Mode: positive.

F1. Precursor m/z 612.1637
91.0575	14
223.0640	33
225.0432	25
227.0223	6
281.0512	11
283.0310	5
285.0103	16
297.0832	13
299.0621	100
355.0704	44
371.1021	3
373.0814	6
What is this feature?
No confident match or formula. Retention 754 s.

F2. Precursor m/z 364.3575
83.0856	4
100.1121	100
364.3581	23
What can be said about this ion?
Likely formula C24H45NO ([M+H]+, ion C24H46NO+). (p = 0.72). Retention 748 s.
Peak assignments: 83.0856: C6H11+; 100.1121: C6H14N+; 364.3581: C24H46NO+ (precursor)

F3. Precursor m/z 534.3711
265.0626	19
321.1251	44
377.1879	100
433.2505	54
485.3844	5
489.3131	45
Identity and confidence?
C31H53NO4P+ fits the precursor and fragments; [M+H]+ of C31H52NO4P. Structure not assigned. Retention 725 s.
Peak assignments: 265.0626: C13H14O4P+; 321.1251: C17H22O4P+; 377.1879: C21H30O4P+; 433.2505: C25H38O4P+; 489.3131: C29H46O4P+ (C2H7N lost)

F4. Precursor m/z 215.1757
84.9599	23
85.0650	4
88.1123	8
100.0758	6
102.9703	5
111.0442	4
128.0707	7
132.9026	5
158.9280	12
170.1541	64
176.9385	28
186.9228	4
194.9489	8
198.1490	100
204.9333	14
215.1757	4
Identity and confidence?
Likely formula C11H22N2O2 ([M+H]+, ion C11H23N2O2+). Likely class: Fatty Acyls. (p = 0.93). Retention 792 s.
Peak assignments: 88.1123: C5H14N+; 100.0758: C5H10NO+; 111.0442: C6H7O2+; 128.0707: C6H10NO2+ (C5H13N lost); 170.1541: C10H20NO+ (CH3NO lost); 198.1490: C11H20NO2+ (NH3 lost); 215.1757: C11H23N2O2+ (precursor)
Candidates for C11H22N2O2 [M+H]+, with the chance of each: N'-pentylhexanediamide, CCCCCNC(=O)CCCCC(N)=O: 38%; CCC(C)CNC(=O)CCCCC(N)=O (in silico): 7%; N'-(3-methylbutyl)hexanediamide, CC(C)CCNC(=O)CCCCC(N)=O: 4%; something else: 51%

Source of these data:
Source given for the study: environmental samples
Instrument: Q Exactive
Study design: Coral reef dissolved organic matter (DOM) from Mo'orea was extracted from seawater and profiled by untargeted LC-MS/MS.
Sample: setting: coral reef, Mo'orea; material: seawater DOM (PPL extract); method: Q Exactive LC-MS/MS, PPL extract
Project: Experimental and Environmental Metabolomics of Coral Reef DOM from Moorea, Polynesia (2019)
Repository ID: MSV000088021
